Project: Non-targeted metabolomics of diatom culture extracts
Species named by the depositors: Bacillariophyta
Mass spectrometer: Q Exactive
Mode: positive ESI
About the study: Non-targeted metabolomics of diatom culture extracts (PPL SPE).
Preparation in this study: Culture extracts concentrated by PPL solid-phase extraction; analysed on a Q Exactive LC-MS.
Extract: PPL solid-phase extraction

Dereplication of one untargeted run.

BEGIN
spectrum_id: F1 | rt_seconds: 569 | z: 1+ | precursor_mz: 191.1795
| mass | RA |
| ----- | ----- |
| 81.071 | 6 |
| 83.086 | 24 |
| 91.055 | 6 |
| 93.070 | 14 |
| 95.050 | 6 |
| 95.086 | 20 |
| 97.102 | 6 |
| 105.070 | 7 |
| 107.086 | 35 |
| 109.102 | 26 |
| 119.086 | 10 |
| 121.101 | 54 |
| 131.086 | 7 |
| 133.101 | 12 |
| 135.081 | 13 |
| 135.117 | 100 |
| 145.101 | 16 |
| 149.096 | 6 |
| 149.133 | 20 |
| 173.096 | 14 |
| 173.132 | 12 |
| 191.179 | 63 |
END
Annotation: Composition C14H23+; not identified further. (p = 1.00).
Peak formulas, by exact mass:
  81.071: C6H9+
  83.086: C6H11+
  91.055: C7H7+
  93.070: C7H9+ loss of C7H14
  95.086: C7H11+ loss of C7H12
  97.102: C7H13+ loss of C7H10
  105.070: C8H9+ loss of C6H14
  107.086: C8H11+ loss of C6H12
  109.102: C8H13+ loss of C6H10
  119.086: C9H11+ loss of C5H12
  133.101: C10H13+ loss of C4H10
  135.117: C10H15+ loss of C4H8
  149.133: C11H17+ loss of C3H6
  191.179: C14H23+ precursor

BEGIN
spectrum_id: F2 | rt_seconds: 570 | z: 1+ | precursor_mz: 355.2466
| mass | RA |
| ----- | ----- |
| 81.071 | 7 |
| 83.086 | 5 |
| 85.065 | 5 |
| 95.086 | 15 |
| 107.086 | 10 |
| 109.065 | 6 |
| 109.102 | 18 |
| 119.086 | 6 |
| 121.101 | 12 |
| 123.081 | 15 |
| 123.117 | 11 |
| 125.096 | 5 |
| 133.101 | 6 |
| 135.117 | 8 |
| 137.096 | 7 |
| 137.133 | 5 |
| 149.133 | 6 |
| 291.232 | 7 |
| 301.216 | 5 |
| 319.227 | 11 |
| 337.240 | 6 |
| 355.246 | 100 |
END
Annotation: Unknown.

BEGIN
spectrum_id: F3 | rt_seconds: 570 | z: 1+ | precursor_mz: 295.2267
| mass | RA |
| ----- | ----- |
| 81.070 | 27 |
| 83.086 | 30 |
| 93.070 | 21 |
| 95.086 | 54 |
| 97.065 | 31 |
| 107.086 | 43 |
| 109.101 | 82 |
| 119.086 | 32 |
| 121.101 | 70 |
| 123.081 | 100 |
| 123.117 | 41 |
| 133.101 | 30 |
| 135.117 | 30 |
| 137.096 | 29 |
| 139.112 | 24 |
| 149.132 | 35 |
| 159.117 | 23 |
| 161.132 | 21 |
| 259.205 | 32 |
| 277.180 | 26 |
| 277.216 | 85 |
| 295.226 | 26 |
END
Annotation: Composition C18H31O3+; not identified further. (p = 1.00).
Peak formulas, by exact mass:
  81.070: C6H9+
  83.086: C6H11+
  93.070: C7H9+
  95.086: C7H11+
  97.065: C6H9O+
  107.086: C8H11+
  109.101: C8H13+
  119.086: C9H11+
  123.117: C9H15+
  133.101: C10H13+
  135.117: C10H15+
  137.096: C9H13O+
  139.112: C9H15O+
  149.132: C11H17+
  159.117: C12H15+
  161.132: C12H17+
  295.226: C18H31O3+ precursor

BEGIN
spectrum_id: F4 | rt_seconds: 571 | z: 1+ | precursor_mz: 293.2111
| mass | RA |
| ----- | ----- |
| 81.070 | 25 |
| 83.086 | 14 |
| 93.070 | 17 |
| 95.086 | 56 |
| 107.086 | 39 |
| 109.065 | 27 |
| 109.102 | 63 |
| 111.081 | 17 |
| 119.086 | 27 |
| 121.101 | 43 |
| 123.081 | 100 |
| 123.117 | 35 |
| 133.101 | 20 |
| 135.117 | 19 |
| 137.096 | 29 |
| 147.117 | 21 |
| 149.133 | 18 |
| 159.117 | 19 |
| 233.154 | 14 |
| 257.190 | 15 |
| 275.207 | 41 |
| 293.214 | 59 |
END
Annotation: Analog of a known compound (CC1=C(CCC(C)CC(=O)O)C2(C)CCCC(C)(C)C2C(=O)C1); mass difference -28.0313, -C2H4. Likely C18H28O3, observed as [M+H]+. The link is tentative.
Peak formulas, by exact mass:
  81.070: C6H9+
  83.086: C6H11+
  93.070: C7H9+
  95.086: C7H11+
  107.086: C8H11+
  109.065: C7H9O+
  109.102: C8H13+
  111.081: C7H11O+
  119.086: C9H11+
  123.117: C9H15+
  133.101: C10H13+
  135.117: C10H15+
  137.096: C9H13O+
  147.117: C11H15+
  149.133: C11H17+
  159.117: C12H15+
  257.190: C18H25O+ loss of 2 H2O
  293.214: C18H29O3+ precursor

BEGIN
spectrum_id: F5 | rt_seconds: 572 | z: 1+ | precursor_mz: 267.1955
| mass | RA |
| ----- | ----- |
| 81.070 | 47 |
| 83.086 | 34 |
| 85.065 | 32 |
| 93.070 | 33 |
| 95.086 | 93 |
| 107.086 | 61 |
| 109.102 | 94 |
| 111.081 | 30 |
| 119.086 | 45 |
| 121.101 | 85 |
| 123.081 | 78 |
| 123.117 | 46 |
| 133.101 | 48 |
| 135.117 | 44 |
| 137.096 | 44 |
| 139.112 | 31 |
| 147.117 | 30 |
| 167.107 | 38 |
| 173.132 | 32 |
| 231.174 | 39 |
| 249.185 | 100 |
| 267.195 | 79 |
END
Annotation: Composition C16H27O3+; not identified further. (p = 0.97).
Peak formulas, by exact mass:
  81.070: C6H9+
  83.086: C6H11+
  85.065: C5H9O+
  93.070: C7H9+
  95.086: C7H11+
  107.086: C8H11+
  109.102: C8H13+
  111.081: C7H11O+
  119.086: C9H11+
  123.117: C9H15+
  133.101: C10H13+
  135.117: C10H15+
  137.096: C9H13O+
  139.112: C9H15O+
  147.117: C11H15+
  167.107: C10H15O2+
  173.132: C13H17+ loss of C3H10O3
  231.174: C16H23O+ loss of 2 H2O
  249.185: C16H25O2+ loss of H2O
  267.195: C16H27O3+ precursor

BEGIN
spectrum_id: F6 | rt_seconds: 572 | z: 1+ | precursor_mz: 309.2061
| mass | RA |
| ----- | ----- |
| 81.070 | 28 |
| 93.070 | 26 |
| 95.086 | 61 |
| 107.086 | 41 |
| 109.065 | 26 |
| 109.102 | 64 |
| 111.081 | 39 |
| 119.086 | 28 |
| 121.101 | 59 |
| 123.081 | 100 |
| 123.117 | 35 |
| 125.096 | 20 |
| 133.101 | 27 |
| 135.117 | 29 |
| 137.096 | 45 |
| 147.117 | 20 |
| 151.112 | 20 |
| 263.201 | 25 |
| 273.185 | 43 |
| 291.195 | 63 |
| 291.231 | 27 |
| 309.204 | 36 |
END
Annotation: Composition C18H29O4+; not identified further. (p = 0.98).
Peak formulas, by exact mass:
  81.070: C6H9+
  93.070: C7H9+
  95.086: C7H11+
  107.086: C8H11+
  109.065: C7H9O+
  109.102: C8H13+
  111.081: C7H11O+
  119.086: C9H11+
  123.117: C9H15+
  125.096: C8H13O+
  133.101: C10H13+
  135.117: C10H15+
  137.096: C9H13O+
  147.117: C11H15+
  151.112: C10H15O+
  263.201: C17H27O2+ loss of CH2O2
  309.204: C18H29O4+ precursor

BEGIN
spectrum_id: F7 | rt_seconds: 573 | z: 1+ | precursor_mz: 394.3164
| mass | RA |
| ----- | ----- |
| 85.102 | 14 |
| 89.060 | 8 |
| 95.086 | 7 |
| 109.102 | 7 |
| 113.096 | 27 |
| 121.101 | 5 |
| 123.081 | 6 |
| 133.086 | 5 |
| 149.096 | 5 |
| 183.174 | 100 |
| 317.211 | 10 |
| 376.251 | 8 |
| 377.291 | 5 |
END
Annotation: Likely formula C20H40O6 ([M+NH4]+, ion C20H44NO6+). (p = 1.00).
Peak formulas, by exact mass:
  85.102: C6H13+
  89.060: C4H9O2+
  95.086: C7H11+
  109.102: C8H13+
  113.096: C7H13O+
  133.086: C6H13O3+
  149.096: C10H13O+
  183.174: C12H23O+
  377.291: C20H41O6+ loss of NH3

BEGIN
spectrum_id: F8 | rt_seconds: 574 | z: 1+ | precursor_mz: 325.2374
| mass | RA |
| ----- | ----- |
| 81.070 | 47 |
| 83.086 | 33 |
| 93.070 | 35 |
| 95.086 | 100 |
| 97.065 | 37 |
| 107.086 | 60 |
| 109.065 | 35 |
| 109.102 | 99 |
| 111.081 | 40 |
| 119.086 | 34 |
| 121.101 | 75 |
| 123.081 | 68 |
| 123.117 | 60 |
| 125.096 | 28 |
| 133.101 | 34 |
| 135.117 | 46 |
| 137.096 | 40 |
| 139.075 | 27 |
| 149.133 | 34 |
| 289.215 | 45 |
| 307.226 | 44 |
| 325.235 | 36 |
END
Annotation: Composition C19H33O4+; not identified further. (p = 1.00).
Peak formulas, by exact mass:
  81.070: C6H9+
  83.086: C6H11+
  93.070: C7H9+
  95.086: C7H11+
  97.065: C6H9O+
  107.086: C8H11+
  109.065: C7H9O+
  109.102: C8H13+
  111.081: C7H11O+
  119.086: C9H11+
  123.117: C9H15+
  125.096: C8H13O+
  133.101: C10H13+
  135.117: C10H15+
  137.096: C9H13O+
  139.075: C8H11O2+
  149.133: C11H17+
  325.235: C19H33O4+ precursor

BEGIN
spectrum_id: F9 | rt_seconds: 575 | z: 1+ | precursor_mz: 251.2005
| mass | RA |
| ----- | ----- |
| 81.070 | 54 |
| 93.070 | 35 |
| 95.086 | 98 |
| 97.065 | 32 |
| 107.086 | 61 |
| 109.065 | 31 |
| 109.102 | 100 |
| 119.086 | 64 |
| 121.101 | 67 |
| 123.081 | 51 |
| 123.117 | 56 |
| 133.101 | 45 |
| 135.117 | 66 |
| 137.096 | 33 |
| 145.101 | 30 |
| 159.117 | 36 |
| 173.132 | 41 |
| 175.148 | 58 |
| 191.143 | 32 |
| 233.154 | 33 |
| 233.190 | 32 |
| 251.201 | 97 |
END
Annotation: Composition C16H27O2+; not identified further. (p = 1.00).
Peak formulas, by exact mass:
  81.070: C6H9+
  93.070: C7H9+
  95.086: C7H11+
  97.065: C6H9O+
  107.086: C8H11+
  109.065: C7H9O+
  109.102: C8H13+
  119.086: C9H11+
  123.117: C9H15+
  133.101: C10H13+
  135.117: C10H15+
  137.096: C9H13O+
  173.132: C13H17+ loss of C3H10O2
  175.148: C13H19+ loss of C3H8O2
  191.143: C13H19O+ loss of C3H8O
  233.190: C16H25O+ loss of H2O
  251.201: C16H27O2+ precursor

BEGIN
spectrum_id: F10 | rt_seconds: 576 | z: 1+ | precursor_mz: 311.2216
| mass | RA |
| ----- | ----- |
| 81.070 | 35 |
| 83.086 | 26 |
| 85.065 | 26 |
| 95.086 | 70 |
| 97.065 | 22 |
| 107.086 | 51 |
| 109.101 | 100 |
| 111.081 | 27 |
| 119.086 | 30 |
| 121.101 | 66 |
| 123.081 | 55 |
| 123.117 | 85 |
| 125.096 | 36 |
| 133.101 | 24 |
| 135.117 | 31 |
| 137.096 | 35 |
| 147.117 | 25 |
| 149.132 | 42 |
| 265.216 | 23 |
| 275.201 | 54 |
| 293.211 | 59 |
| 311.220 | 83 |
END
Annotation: Not annotated.

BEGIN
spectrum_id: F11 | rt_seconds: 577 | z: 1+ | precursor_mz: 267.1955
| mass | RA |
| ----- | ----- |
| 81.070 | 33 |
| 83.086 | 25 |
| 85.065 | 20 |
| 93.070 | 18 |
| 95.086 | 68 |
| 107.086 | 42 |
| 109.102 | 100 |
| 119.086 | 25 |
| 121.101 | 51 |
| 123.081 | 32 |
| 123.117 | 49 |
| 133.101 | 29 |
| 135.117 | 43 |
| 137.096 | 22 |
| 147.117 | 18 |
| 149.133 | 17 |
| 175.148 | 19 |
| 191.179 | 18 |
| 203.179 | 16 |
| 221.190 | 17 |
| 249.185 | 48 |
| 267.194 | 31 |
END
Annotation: Likely formula C16H26O3 ([M+H]+, ion C16H27O3+). (p = 0.86).
Peak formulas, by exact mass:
  81.070: C6H9+
  83.086: C6H11+
  85.065: C5H9O+
  93.070: C7H9+
  95.086: C7H11+
  107.086: C8H11+
  109.102: C8H13+
  119.086: C9H11+
  123.117: C9H15+
  133.101: C10H13+
  135.117: C10H15+
  137.096: C9H13O+
  147.117: C11H15+
  149.133: C11H17+
  175.148: C13H19+ loss of C3H8O3
  191.179: C14H23+ loss of C2H4O3
  203.179: C15H23+ loss of CH2O2 + H2O
  221.190: C15H25O+ loss of CH2O2
  249.185: C16H25O2+ loss of H2O
  267.194: C16H27O3+ precursor

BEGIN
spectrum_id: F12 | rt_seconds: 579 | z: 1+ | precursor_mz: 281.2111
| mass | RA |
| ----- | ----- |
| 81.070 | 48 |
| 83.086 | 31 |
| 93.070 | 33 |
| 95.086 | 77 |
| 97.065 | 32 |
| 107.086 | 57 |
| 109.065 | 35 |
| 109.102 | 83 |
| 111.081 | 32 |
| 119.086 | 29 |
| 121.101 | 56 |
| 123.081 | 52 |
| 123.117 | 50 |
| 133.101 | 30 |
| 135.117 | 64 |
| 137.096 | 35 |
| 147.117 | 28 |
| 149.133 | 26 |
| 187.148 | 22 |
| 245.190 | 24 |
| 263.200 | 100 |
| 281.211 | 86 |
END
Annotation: Composition C17H29O3+; not identified further. (p = 1.00).
Peak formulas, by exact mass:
  81.070: C6H9+
  83.086: C6H11+
  93.070: C7H9+
  95.086: C7H11+
  97.065: C6H9O+
  107.086: C8H11+
  109.065: C7H9O+
  109.102: C8H13+
  111.081: C7H11O+
  119.086: C9H11+
  123.117: C9H15+
  133.101: C10H13+
  135.117: C10H15+
  137.096: C9H13O+
  147.117: C11H15+
  149.133: C11H17+
  187.148: C14H19+ loss of C3H10O3
  245.190: C17H25O+ loss of 2 H2O
  263.200: C17H27O2+ loss of H2O
  281.211: C17H29O3+ precursor

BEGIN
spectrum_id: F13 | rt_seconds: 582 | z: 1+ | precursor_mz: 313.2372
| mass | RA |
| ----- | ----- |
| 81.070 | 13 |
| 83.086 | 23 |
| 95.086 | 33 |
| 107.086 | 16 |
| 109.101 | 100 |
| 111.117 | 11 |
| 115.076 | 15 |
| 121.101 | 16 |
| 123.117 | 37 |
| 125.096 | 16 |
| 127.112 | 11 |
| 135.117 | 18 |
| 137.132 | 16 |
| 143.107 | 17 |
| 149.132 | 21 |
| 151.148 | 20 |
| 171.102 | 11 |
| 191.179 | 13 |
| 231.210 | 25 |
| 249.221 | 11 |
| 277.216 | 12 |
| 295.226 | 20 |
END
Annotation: Level 3: related to the [M+H]+ ion of Nephrosteranic acid, CCCCCCCCCCCC1OC(=O)C(C)C1C(=O)O, with +CH2 (+14.0157 Da). That gives C18H32O4 ([M+H]+). The scaffold is a hypothesis.
Peak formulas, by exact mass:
  81.070: C6H9+
  83.086: C6H11+
  95.086: C7H11+
  107.086: C8H11+
  109.101: C8H13+
  111.117: C8H15+
  123.117: C9H15+
  125.096: C8H13O+
  135.117: C10H15+
  137.132: C10H17+
  149.132: C11H17+
  151.148: C11H19+
  191.179: C14H23+
  231.210: C17H27+ loss of CH6O4

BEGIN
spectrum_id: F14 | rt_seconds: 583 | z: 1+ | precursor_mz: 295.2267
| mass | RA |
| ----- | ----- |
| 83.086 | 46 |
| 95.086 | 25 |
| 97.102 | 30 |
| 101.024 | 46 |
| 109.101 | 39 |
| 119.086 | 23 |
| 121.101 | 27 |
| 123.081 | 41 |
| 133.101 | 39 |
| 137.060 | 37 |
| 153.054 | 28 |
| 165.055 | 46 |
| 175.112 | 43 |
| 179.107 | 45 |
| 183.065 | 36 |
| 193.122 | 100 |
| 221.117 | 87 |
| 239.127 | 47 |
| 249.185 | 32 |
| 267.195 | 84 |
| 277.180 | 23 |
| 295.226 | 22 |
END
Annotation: Composition C18H31O3+; not identified further. (p = 1.00).
Peak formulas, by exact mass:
  83.086: C6H11+
  95.086: C7H11+
  97.102: C7H13+
  101.024: C4H5O3+
  109.101: C8H13+
  119.086: C9H11+
  133.101: C10H13+
  137.060: C8H9O2+
  153.054: C8H9O3+
  179.107: C11H15O2+
  193.122: C12H17O2+
  295.226: C18H31O3+ precursor

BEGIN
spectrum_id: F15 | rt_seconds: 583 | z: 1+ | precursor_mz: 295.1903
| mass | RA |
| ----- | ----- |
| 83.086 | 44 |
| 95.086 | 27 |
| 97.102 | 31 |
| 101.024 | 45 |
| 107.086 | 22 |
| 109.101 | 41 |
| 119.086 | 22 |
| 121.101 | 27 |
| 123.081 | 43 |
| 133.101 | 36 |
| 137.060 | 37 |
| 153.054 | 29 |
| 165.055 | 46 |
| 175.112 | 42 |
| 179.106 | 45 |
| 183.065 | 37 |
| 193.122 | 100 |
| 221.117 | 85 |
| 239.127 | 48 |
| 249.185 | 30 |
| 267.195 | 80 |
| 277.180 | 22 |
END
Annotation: Composition C17H27O4+; not identified further. (p = 0.99).
Peak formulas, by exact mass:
  83.086: C6H11+
  95.086: C7H11+
  97.102: C7H13+
  101.024: C4H5O3+
  107.086: C8H11+
  109.101: C8H13+
  119.086: C9H11+
  133.101: C10H13+
  137.060: C8H9O2+
  153.054: C8H9O3+
  165.055: C9H9O3+
  175.112: C12H15O+
  179.106: C11H15O2+
  183.065: C9H11O4+
  193.122: C12H17O2+
  221.117: C13H17O3+ loss of C4H10O

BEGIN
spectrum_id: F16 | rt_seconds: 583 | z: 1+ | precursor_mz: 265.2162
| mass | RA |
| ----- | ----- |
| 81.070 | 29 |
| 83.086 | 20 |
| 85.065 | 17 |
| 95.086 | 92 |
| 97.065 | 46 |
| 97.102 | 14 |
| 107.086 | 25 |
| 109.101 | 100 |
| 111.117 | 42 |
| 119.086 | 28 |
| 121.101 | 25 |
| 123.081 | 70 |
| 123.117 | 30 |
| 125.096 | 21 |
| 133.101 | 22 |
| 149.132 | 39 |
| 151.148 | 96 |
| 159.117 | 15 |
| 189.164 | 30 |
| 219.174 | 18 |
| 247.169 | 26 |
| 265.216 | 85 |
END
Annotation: Composition C17H29O2+; not identified further. (p = 1.00).
Peak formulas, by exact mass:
  81.070: C6H9+
  83.086: C6H11+
  85.065: C5H9O+
  95.086: C7H11+
  97.065: C6H9O+
  97.102: C7H13+
  107.086: C8H11+
  109.101: C8H13+
  111.117: C8H15+
  119.086: C9H11+
  123.117: C9H15+
  125.096: C8H13O+
  133.101: C10H13+
  149.132: C11H17+
  151.148: C11H19+
  189.164: C14H21+ loss of C3H8O2
  219.174: C15H23O+ loss of C2H6O
  265.216: C17H29O2+ precursor

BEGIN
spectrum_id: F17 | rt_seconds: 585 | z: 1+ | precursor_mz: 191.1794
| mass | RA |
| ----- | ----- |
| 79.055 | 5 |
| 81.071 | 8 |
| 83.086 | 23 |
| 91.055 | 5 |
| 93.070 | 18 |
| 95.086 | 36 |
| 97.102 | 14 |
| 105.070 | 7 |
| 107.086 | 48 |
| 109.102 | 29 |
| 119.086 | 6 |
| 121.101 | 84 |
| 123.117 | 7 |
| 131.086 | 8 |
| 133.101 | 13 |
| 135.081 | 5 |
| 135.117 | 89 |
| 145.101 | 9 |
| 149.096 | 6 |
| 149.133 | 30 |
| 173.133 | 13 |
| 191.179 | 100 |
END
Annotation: Composition C14H23+; not identified further. (p = 1.00).
Peak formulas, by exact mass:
  79.055: C6H7+
  81.071: C6H9+
  83.086: C6H11+
  91.055: C7H7+
  93.070: C7H9+ loss of C7H14
  95.086: C7H11+ loss of C7H12
  97.102: C7H13+ loss of C7H10
  105.070: C8H9+ loss of C6H14
  107.086: C8H11+ loss of C6H12
  109.102: C8H13+ loss of C6H10
  119.086: C9H11+ loss of C5H12
  123.117: C9H15+ loss of C5H8
  133.101: C10H13+ loss of C4H10
  135.117: C10H15+ loss of C4H8
  149.133: C11H17+ loss of C3H6
  191.179: C14H23+ precursor

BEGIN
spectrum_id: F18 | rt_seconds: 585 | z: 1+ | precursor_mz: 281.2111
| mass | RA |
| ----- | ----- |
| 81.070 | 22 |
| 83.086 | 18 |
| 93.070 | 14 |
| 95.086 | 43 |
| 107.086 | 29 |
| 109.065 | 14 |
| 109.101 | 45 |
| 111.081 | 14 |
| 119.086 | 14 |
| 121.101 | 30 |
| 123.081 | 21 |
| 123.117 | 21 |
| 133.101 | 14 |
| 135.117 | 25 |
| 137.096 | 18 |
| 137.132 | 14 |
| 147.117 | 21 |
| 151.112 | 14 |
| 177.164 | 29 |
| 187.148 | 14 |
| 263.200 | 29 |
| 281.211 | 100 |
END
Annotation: Composition C17H29O3+; not identified further. (p = 0.99).
Peak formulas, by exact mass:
  81.070: C6H9+
  83.086: C6H11+
  93.070: C7H9+
  95.086: C7H11+
  107.086: C8H11+
  109.065: C7H9O+
  109.101: C8H13+
  111.081: C7H11O+
  119.086: C9H11+
  123.117: C9H15+
  133.101: C10H13+
  135.117: C10H15+
  137.096: C9H13O+
  137.132: C10H17+
  147.117: C11H15+
  151.112: C10H15O+
  177.164: C13H21+
  187.148: C14H19+ loss of C3H10O3
  281.211: C17H29O3+ precursor

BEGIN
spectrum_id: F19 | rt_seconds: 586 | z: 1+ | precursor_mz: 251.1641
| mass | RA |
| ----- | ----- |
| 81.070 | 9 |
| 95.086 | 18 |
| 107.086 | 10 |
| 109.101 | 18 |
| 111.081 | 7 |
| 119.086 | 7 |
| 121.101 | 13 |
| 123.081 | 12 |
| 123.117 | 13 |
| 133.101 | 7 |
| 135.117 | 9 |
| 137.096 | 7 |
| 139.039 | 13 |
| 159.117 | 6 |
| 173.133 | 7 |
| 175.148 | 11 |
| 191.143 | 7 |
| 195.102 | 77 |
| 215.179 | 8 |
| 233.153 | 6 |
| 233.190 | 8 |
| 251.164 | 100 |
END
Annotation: Composition C15H23O3+; not identified further. Another ion of the same compound would help confirm this. (p = 0.95).
Peak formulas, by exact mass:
  81.070: C6H9+
  95.086: C7H11+
  107.086: C8H11+
  109.101: C8H13+
  111.081: C7H11O+
  119.086: C9H11+
  123.117: C9H15+
  133.101: C10H13+
  135.117: C10H15+
  137.096: C9H13O+
  139.039: C7H7O3+
  159.117: C12H15+ loss of C3H8O3
  173.133: C13H17+ loss of C2H6O3
  175.148: C13H19+ loss of C2H4O3
  191.143: C13H19O+ loss of C2H4O2
  195.102: C11H15O3+ loss of C4H8
  251.164: C15H23O3+ precursor

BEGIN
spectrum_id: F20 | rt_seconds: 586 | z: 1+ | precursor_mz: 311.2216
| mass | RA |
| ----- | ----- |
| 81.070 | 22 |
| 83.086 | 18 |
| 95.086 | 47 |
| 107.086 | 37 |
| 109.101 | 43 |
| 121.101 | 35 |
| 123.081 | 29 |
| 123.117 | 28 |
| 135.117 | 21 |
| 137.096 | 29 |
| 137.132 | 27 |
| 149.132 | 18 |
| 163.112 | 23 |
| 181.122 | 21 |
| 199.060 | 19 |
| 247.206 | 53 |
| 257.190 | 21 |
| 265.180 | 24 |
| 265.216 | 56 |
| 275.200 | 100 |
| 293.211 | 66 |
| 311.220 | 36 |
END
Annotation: Composition C18H31O4+; not identified further. (p = 0.99).
Peak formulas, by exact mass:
  81.070: C6H9+
  83.086: C6H11+
  95.086: C7H11+
  107.086: C8H11+
  109.101: C8H13+
  123.117: C9H15+
  135.117: C10H15+
  137.096: C9H13O+
  137.132: C10H17+
  149.132: C11H17+
  163.112: C11H15O+
  181.122: C11H17O2+
  247.206: C17H27O+ loss of CH2O2 + H2O
  265.180: C16H25O3+ loss of C2H6O
  265.216: C17H29O2+ loss of CH2O2
  275.200: C18H27O2+ loss of 2 H2O
  293.211: C18H29O3+ loss of H2O
  311.220: C18H31O4+ precursor
